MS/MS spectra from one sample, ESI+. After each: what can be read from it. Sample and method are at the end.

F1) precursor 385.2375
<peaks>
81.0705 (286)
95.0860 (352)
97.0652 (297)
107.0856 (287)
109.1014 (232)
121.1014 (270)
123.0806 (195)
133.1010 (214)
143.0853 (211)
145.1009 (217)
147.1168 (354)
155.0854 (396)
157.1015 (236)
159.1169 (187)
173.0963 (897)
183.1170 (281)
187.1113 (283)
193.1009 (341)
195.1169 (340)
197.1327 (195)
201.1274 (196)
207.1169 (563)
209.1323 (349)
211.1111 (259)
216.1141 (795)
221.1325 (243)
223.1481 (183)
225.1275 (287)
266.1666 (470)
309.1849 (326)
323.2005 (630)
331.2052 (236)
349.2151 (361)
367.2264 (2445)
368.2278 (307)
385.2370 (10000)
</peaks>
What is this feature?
Ion formula C24H33O4+; adduct and structure open. Likely class: Steroids and steroid derivatives. tR 4.9 min.
Fragment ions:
- m/z 81.0705 C6H9+
- m/z 95.0860 C7H11+
- m/z 97.0652 C6H9O+
- m/z 107.0856 C8H11+
- m/z 109.1014 C8H13+
- m/z 121.1014 C9H13+
- m/z 123.0806 C8H11O+
- m/z 133.1010 C10H13+
- m/z 143.0853 C11H11+
- m/z 145.1009 C11H13+
- m/z 147.1168 C11H15+
- m/z 155.0854 C12H11+
- m/z 157.1015 C12H13+
- m/z 159.1169 C12H15+
- m/z 173.0963 C12H13O+
- m/z 183.1170 C14H15+
- m/z 187.1113 C13H15O+
- m/z 193.1009 C15H13+
- m/z 195.1169 C15H15+
- m/z 197.1327 C15H17+
- m/z 201.1274 C14H17O+
- m/z 207.1169 C16H15+
- m/z 209.1323 C16H17+
- m/z 211.1111 C15H15O+
- m/z 216.1141 C14H16O2+•
- m/z 221.1325 C17H17+
- m/z 223.1481 C17H19+
- m/z 225.1275 C16H17O+
- m/z 266.1666 C19H22O+•
- m/z 309.1849 C21H25O2+ (C3H8O2 lost)
- m/z 323.2005 C22H27O2+ (C2H6O2 lost)
- m/z 331.2052 C24H27O+ (3 H2O lost)
- m/z 367.2264 C24H31O3+ (H2O lost)
- m/z 385.2370 precursor

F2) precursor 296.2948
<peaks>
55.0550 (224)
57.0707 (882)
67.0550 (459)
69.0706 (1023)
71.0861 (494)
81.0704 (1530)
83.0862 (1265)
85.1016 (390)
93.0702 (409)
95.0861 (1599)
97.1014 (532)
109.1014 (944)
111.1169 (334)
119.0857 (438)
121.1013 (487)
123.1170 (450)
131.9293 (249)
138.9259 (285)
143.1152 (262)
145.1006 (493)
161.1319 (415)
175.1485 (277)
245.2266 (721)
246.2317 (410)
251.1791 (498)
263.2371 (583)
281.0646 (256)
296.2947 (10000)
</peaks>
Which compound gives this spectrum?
Ion formula C19H38NO+; adduct and structure open. tR 6.2 min.
Fragment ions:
- m/z 55.0550 C4H7+
- m/z 57.0707 C4H9+
- m/z 67.0550 C5H7+
- m/z 69.0706 C5H9+
- m/z 71.0861 C5H11+
- m/z 81.0704 C6H9+
- m/z 83.0862 C6H11+
- m/z 85.1016 C6H13+
- m/z 93.0702 C7H9+
- m/z 95.0861 C7H11+
- m/z 97.1014 C7H13+
- m/z 109.1014 C8H13+
- m/z 111.1169 C8H15+
- m/z 119.0857 C9H11+
- m/z 121.1013 C9H13+
- m/z 123.1170 C9H15+
- m/z 161.1319 C12H17+
- m/z 296.2947 precursor

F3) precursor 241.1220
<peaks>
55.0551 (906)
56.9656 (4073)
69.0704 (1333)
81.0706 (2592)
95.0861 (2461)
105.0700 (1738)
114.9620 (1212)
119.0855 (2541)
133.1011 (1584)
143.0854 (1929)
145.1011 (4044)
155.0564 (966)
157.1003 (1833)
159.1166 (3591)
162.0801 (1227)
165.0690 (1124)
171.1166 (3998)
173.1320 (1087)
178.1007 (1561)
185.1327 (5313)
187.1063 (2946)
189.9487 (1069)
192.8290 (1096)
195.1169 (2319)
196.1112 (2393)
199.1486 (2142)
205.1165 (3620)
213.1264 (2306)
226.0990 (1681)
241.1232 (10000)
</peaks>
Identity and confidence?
Ion formula C16H17O2+; adduct and structure open. tR 4.2 min.
Fragment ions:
- m/z 55.0551 C4H7+
- m/z 69.0704 C5H9+
- m/z 81.0706 C6H9+
- m/z 95.0861 C7H11+
- m/z 105.0700 C8H9+
- m/z 119.0855 C9H11+
- m/z 133.1011 C10H13+
- m/z 143.0854 C11H11+ (C5H6O2 lost)
- m/z 145.1011 C11H13+ (C5H4O2 lost)
- m/z 159.1166 C12H15+ (C4H2O2 lost)
- m/z 171.1166 C13H15+ (C3H2O2 lost)
- m/z 185.1327 C14H17+ (C2O2 lost)
- m/z 195.1169 C15H15+ (CH2O2 lost)
- m/z 226.0990 C15H14O2+•
- m/z 241.1232 precursor

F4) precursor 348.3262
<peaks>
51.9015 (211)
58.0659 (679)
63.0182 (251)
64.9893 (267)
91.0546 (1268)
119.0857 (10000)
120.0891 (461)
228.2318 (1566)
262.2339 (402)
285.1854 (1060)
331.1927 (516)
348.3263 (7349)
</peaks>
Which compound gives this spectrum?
Ion formula C23H42NO+; adduct and structure open. Likely class: Benzene and substituted derivatives. tR 5.0 min.
Fragment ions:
- m/z 58.0659 C3H8N+
- m/z 91.0546 C7H7+
- m/z 119.0857 C9H11+
- m/z 228.2318 C14H30NO+
- m/z 348.3263 precursor

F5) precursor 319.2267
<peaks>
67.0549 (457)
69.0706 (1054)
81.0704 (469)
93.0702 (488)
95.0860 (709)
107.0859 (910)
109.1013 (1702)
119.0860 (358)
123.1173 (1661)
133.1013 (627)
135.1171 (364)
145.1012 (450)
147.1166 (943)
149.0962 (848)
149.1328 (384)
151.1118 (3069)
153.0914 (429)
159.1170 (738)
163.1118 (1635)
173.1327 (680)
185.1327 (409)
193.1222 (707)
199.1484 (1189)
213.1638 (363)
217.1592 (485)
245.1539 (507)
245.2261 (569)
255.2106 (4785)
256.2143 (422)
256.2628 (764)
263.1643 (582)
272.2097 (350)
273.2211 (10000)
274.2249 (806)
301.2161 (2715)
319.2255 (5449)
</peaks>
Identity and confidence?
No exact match. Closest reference: 7-hydroxy-1,4a-dimethyl-9-oxo-7-propan-2-yl-2,3,4,4b,5,6,10,10a-octahydrophenanthrene-1-carboxylic acid, CC(C)C1(O)C=C2C(=O)CC3C(C)(C(=O)O)CCCC3(C)C2CC1 ([M+H-H2O]+ 317.2111), shifted by +2.0157 (+H2). Ion formula C20H31O3+. Likely change: two more hydrogens (a reduced form). The scaffold is a hypothesis. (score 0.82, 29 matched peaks). tR 5.1 min.
Fragment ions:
- m/z 81.0704 C6H9+
- m/z 93.0702 C7H9+
- m/z 95.0860 C7H11+
- m/z 107.0859 C8H11+
- m/z 109.1013 C8H13+
- m/z 119.0860 C9H11+
- m/z 123.1173 C9H15+
- m/z 133.1013 C10H13+
- m/z 135.1171 C10H15+
- m/z 145.1012 C11H13+
- m/z 147.1166 C11H15+
- m/z 149.0962 C10H13O+
- m/z 149.1328 C11H17+
- m/z 151.1118 C10H15O+
- m/z 159.1170 C12H15+
- m/z 163.1118 C11H15O+
- m/z 173.1327 C13H17+
- m/z 199.1484 C15H19+
- m/z 213.1638 C16H21+
- m/z 217.1592 C15H21O+
- m/z 245.1539 C16H21O2+ (C4H10O lost)
- m/z 245.2261 C18H29+ (C2H2O3 lost)
- m/z 255.2106 C19H27+ (CH2O2 + H2O lost)
- m/z 263.1643 C16H23O3+ (C4H8 lost)
- m/z 273.2211 C19H29O+ (CH2O2 lost)
- m/z 301.2161 C20H29O2+ (H2O lost)
- m/z 319.2255 precursor

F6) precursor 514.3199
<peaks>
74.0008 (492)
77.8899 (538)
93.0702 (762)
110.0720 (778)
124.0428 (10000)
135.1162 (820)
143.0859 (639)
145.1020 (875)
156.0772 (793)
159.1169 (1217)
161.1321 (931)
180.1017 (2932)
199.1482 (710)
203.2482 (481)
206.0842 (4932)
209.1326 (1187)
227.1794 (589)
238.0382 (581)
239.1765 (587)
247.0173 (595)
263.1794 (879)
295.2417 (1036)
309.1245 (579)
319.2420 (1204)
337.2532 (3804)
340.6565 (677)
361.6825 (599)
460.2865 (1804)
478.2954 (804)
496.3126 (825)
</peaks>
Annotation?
C27H48NO6S+; most likely C27H47NO6S as [M+H]+. No structure assigned. Likely class: Steroids and steroid derivatives. tR 4.2 min.
Fragment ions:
- m/z 93.0702 C7H9+
- m/z 124.0428 C3H10NO2S+
- m/z 135.1162 C10H15+
- m/z 143.0859 C11H11+
- m/z 145.1020 C11H13+
- m/z 159.1169 C12H15+
- m/z 161.1321 C12H17+
- m/z 180.1017 C10H14NO2+
- m/z 199.1482 C15H19+
- m/z 206.0842 C8H16NO3S+
- m/z 209.1326 C16H17+
- m/z 227.1794 C17H23+
- m/z 238.0382 C7H12NO6S+
- m/z 263.1794 C20H23+
- m/z 319.2420 C24H31+
- m/z 337.2532 C24H33O+
Ranked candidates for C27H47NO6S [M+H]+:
- 0.16 CC(CCC(=O)NCCS(C)(=O)=O)C1CCC2C3C(O)CC4CC(O)CCC4(C)C3CC(O)C12C
- 0.04 CC(CCC(=O)NCCS(C)(=O)=O)C1CCC2C3C(O)C(O)C4CC(O)CCC4(C)C3CCC12C (in silico)
- 0.80 not listed

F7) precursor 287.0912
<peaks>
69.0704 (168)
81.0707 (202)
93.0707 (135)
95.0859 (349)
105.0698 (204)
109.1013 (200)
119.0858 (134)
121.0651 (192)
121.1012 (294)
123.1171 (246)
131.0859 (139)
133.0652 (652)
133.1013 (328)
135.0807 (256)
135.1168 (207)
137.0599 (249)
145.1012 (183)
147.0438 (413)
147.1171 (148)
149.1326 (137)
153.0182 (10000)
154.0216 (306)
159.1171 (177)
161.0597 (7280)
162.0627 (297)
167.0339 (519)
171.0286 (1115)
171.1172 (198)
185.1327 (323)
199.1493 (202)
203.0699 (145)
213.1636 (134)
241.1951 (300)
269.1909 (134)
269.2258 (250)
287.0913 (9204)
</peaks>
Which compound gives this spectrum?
C16H14O5, seen as [M+H]+. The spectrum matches isosakuranetin, COc1ccc(C2CC(=O)c3c(O)cc(O)cc3O2)cc1 (MSI level 2). (Flavonoids). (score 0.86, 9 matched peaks). tR 5.0 min.
Fragment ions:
- m/z 121.0651 C8H9O+
- m/z 133.0652 C9H9O+
- m/z 135.0807 C9H11O+
- m/z 137.0599 C8H9O2+
- m/z 153.0182 C7H5O4+
- m/z 161.0597 C10H9O2+
- m/z 171.0286 C7H7O5+
- m/z 203.0699 C12H11O3+ (C4H4O2 lost)
- m/z 287.0913 precursor

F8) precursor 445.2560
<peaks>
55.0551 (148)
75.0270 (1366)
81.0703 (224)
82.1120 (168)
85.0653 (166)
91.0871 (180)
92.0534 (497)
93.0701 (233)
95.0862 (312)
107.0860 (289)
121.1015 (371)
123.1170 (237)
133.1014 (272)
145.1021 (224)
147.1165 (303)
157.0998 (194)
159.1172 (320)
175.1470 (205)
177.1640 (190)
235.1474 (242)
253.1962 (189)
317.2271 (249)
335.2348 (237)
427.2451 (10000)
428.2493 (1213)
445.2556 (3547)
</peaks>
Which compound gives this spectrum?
C24H38NaO6+; most likely C24H38O6 as [M+Na]+. No structure assigned. tR 4.8 min.
Fragment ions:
- m/z 427.2451 C24H36NaO5+ (H2O lost)
- m/z 445.2556 precursor

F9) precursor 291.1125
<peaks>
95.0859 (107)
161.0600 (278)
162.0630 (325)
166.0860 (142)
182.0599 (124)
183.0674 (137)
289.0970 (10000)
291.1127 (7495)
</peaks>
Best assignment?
Level 4: C18H14N2O2 | [M+H]+. tR 4.4 min.

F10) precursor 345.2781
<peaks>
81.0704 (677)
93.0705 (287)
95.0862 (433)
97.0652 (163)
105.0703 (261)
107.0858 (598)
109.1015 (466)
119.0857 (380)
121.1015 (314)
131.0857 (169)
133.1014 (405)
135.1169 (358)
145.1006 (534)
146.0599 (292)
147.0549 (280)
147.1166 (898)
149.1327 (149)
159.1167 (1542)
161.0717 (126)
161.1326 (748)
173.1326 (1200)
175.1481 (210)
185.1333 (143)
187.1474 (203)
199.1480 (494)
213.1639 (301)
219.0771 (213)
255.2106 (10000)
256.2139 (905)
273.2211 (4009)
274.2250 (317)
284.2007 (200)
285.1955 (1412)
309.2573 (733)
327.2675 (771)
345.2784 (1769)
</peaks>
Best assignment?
Ion formula C23H37O2+; adduct and structure open. Likely class: Steroids and steroid derivatives. tR 5.1 min.
Fragment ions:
- m/z 81.0704 C6H9+
- m/z 95.0862 C7H11+
- m/z 107.0858 C8H11+
- m/z 109.1015 C8H13+
- m/z 133.1014 C10H13+
- m/z 145.1006 C11H13+
- m/z 147.1166 C11H15+
- m/z 159.1167 C12H15+
- m/z 161.1326 C12H17+
- m/z 173.1326 C13H17+
- m/z 199.1480 C15H19+
- m/z 255.2106 C19H27+ (C4H10O2 lost)
- m/z 273.2211 C19H29O+ (C4H8O lost)
- m/z 309.2573 C23H33+ (2 H2O lost)
- m/z 345.2784 precursor

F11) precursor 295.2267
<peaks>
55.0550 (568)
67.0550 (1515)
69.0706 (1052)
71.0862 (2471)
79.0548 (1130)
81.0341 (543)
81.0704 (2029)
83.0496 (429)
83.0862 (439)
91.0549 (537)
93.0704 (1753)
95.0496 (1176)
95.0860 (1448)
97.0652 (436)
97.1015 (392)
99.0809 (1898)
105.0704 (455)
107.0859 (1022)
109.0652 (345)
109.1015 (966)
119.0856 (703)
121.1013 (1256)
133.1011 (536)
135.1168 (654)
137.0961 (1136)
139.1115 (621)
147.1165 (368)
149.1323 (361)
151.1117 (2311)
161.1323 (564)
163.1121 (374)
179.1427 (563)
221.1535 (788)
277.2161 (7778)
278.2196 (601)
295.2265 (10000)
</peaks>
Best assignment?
[M+H]+ of FA 18:3;O, C18H30O3; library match, given at the level the spectrum supports. (fatty acid). tR 6.0 min.
Fragment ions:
- m/z 55.0550 C4H7+
- m/z 67.0550 C5H7+
- m/z 69.0706 C5H9+
- m/z 71.0862 C5H11+
- m/z 79.0548 C6H7+
- m/z 81.0341 C5H5O+
- m/z 81.0704 C6H9+
- m/z 83.0496 C5H7O+
- m/z 83.0862 C6H11+
- m/z 91.0549 C7H7+
- m/z 93.0704 C7H9+
- m/z 95.0496 C6H7O+
- m/z 95.0860 C7H11+
- m/z 97.0652 C6H9O+
- m/z 97.1015 C7H13+
- m/z 99.0809 C6H11O+
- m/z 105.0704 C8H9+
- m/z 107.0859 C8H11+
- m/z 109.1015 C8H13+
- m/z 119.0856 C9H11+
- m/z 121.1013 C9H13+
- m/z 133.1011 C10H13+
- m/z 135.1168 C10H15+
- m/z 137.0961 C9H13O+
- m/z 147.1165 C11H15+
- m/z 149.1323 C11H17+
- m/z 151.1117 C10H15O+
- m/z 161.1323 C12H17+
- m/z 163.1121 C11H15O+
- m/z 179.1427 C12H19O+
- m/z 277.2161 C18H29O2+ (H2O lost)
- m/z 295.2265 precursor

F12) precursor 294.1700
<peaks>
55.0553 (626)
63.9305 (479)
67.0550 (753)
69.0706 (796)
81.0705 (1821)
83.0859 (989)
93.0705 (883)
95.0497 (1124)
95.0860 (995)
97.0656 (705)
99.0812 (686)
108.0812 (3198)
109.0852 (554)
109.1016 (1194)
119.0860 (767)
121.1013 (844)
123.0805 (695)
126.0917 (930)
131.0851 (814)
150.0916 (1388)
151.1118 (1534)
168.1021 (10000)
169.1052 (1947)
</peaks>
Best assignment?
Ion formula C16H24NO4+; adduct and structure open. tR 5.1 min.
Fragment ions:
- m/z 55.0553 C4H7+
- m/z 67.0550 C5H7+
- m/z 69.0706 C5H9+
- m/z 81.0705 C6H9+
- m/z 83.0859 C6H11+
- m/z 93.0705 C7H9+
- m/z 95.0497 C6H7O+
- m/z 95.0860 C7H11+
- m/z 97.0656 C6H9O+
- m/z 99.0812 C6H11O+
- m/z 108.0812 C7H10N+
- m/z 109.1016 C8H13+
- m/z 119.0860 C9H11+
- m/z 121.1013 C9H13+
- m/z 123.0805 C8H11O+
- m/z 126.0917 C7H12NO+
- m/z 131.0851 C10H11+
- m/z 150.0916 C9H12NO+
- m/z 151.1118 C10H15O+
- m/z 168.1021 C9H14NO2+

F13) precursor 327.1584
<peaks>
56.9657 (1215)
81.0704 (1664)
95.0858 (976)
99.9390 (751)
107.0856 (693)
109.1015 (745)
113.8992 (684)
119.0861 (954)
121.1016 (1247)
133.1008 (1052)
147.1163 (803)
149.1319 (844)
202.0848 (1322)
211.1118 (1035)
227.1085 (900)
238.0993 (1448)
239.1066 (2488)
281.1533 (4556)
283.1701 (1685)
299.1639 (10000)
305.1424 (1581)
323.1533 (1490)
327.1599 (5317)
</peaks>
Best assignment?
Ion formula C20H23O4+; adduct and structure open. tR 5.3 min.
Fragment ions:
- m/z 81.0704 C6H9+
- m/z 95.0858 C7H11+
- m/z 107.0856 C8H11+
- m/z 109.1015 C8H13+
- m/z 119.0861 C9H11+
- m/z 121.1016 C9H13+
- m/z 133.1008 C10H13+
- m/z 147.1163 C11H15+
- m/z 149.1319 C11H17+
- m/z 211.1118 C15H15O+
- m/z 238.0993 C16H14O2+•
- m/z 239.1066 C16H15O2+ (C4H8O2 lost)
- m/z 281.1533 C19H21O2+ (CH2O2 lost)
- m/z 283.1701 C19H23O2+ (CO2 lost)
- m/z 299.1639 C19H23O3+ (CO lost)
- m/z 327.1599 precursor
Ranked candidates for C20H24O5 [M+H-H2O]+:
- 0.13 Galdosol, CC(C)c1cc2c(c(O)c1O)C13CCCC(C)(C)C1C(OC3=O)C2=O
- 0.87 not listed

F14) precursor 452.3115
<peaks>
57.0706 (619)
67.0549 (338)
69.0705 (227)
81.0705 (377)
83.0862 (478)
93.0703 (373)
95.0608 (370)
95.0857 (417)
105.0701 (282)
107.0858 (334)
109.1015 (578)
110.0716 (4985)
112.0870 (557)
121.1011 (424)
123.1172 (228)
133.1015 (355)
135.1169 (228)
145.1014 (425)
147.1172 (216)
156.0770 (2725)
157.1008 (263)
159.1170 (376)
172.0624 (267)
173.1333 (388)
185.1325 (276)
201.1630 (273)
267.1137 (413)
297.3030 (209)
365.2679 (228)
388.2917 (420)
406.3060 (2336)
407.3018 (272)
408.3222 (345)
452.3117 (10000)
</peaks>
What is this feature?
C24H42N3O5+; most likely C24H41N3O5 as [M+H]+. No structure assigned. tR 4.2 min.
Fragment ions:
- m/z 57.0706 C4H9+
- m/z 67.0549 C5H7+
- m/z 69.0705 C5H9+
- m/z 81.0705 C6H9+
- m/z 83.0862 C6H11+
- m/z 93.0703 C7H9+
- m/z 95.0608 C5H7N2+
- m/z 95.0857 C7H11+
- m/z 105.0701 C8H9+
- m/z 107.0858 C8H11+
- m/z 109.1015 C8H13+
- m/z 110.0716 C5H8N3+
- m/z 112.0870 C5H10N3+
- m/z 121.1011 C9H13+
- m/z 123.1172 C9H15+
- m/z 133.1015 C10H13+
- m/z 135.1169 C10H15+
- m/z 145.1014 C11H13+
- m/z 147.1172 C11H15+
- m/z 156.0770 C6H10N3O2+
- m/z 157.1008 C12H13+
- m/z 159.1170 C12H15+
- m/z 173.1333 C13H17+
- m/z 185.1325 C14H17+
- m/z 406.3060 C23H40N3O3+ (CH2O2 lost)
- m/z 408.3222 C23H42N3O3+ (CO2 lost)
- m/z 452.3117 precursor
Ranked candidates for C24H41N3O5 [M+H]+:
- 0.12 O=C(O)CCCCCCCCCCCCCCCCC(=O)NC(Cc1cnc[nH]1)C(=O)O (in silico)
- 0.04 O=C(CCCCCCCC1OC1CCCCCCCCO)NC(Cc1cnc[nH]1)C(=O)O (in silico)
- 0.84 not listed

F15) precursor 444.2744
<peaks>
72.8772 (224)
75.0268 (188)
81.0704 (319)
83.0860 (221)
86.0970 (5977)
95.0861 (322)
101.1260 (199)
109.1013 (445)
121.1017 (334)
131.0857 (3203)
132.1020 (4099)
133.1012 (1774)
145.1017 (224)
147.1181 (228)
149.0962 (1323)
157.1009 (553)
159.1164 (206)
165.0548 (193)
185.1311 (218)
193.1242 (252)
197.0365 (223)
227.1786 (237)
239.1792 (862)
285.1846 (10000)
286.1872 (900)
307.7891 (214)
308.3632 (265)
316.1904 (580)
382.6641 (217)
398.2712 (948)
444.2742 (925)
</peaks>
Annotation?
C26H38NO5+; most likely C26H37NO5 as [M+H]+. No structure assigned. Likely class: Prenol lipids. tR 5.4 min.
Fragment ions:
- m/z 86.0970 C5H12N+
- m/z 109.1013 C8H13+
- m/z 131.0857 C10H11+
- m/z 132.1020 C6H14NO2+
- m/z 133.1012 C10H13+
- m/z 149.0962 C10H13O+
- m/z 157.1009 C12H13+
- m/z 239.1792 C18H23+
- m/z 285.1846 C19H25O2+
- m/z 316.1904 C19H26NO3+
- m/z 444.2742 precursor
Ranked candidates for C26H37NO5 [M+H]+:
- 0.10 CCC(C)C(NC(=O)C(C)c1ccc2c(c1)CCC1C(C)(C(=O)O)CCCC21C)C(=O)O (in silico)
- 0.90 not listed

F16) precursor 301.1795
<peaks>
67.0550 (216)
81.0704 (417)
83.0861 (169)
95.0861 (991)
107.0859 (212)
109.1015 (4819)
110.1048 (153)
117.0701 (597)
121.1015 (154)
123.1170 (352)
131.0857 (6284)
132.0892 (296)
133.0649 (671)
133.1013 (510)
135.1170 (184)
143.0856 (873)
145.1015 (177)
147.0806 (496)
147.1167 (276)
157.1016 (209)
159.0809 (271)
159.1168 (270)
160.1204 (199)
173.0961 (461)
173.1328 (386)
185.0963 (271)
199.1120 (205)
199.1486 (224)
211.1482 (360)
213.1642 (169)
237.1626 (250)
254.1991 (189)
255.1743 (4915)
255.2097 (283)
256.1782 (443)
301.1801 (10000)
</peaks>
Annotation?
Ion formula C19H25O3+; adduct and structure open. Likely class: Prenol lipids. tR 5.4 min.
Fragment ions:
- m/z 81.0704 C6H9+
- m/z 95.0861 C7H11+
- m/z 109.1015 C8H13+
- m/z 117.0701 C9H9+
- m/z 123.1170 C9H15+
- m/z 131.0857 C10H11+
- m/z 133.0649 C9H9O+
- m/z 133.1013 C10H13+
- m/z 143.0856 C11H11+
- m/z 147.0806 C10H11O+
- m/z 147.1167 C11H15+
- m/z 159.0809 C11H11O+
- m/z 159.1168 C12H15+
- m/z 173.0961 C12H13O+
- m/z 173.1328 C13H17+
- m/z 185.0963 C13H13O+
- m/z 211.1482 C16H19+ (C3H6O3 lost)
- m/z 255.1743 C18H23O+ (CH2O2 lost)
- m/z 301.1801 precursor

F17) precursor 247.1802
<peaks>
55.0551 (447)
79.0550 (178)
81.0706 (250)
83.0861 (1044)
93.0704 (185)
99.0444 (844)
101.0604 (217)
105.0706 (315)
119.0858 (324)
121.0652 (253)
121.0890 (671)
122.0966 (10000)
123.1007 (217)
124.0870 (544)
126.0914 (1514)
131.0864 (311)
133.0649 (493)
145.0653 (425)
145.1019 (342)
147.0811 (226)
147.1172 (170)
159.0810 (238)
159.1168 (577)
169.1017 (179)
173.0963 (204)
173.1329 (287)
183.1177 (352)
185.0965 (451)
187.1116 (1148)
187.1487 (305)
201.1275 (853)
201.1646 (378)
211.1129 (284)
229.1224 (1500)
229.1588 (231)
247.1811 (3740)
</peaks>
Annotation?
Ion formula C15H23N2O+; adduct and structure open. tR 4.1 min.
Fragment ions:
- m/z 55.0551 C4H7+
- m/z 83.0861 C6H11+
- m/z 122.0966 C8H12N+
- m/z 126.0914 C7H12NO+
- m/z 133.0649 C9H9O+
- m/z 145.0653 C10H9O+
- m/z 159.1168 C12H15+ (C3H8N2O lost)
- m/z 187.1116 C13H15O+ (C2H8N2 lost)
- m/z 201.1275 C14H17O+ (CH6N2 lost)
- m/z 247.1811 precursor

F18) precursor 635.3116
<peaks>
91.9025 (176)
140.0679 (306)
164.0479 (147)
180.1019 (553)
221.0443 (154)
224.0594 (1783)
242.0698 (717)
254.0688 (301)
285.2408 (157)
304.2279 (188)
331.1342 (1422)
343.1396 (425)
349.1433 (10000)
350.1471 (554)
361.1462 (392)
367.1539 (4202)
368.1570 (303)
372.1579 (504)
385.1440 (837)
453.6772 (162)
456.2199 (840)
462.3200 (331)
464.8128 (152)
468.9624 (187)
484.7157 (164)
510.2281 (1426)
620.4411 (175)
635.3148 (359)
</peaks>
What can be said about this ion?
Unassigned. tR 5.2 min.

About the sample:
Source: Rattus norvegicus
MS platform: Q Exactive
Treatment: prebiotic diet (GOS and polydextrose)
Latitude and longitude as deposited: 42.06 N, 87.67 W
Strain: Sprague Dawley
Extract: methanol-water methanol-water (1:1)
Time: time point 2
Material: feces
Method: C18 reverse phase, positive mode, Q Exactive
Data set: ONR Primary - Stool and Plasma
Tags: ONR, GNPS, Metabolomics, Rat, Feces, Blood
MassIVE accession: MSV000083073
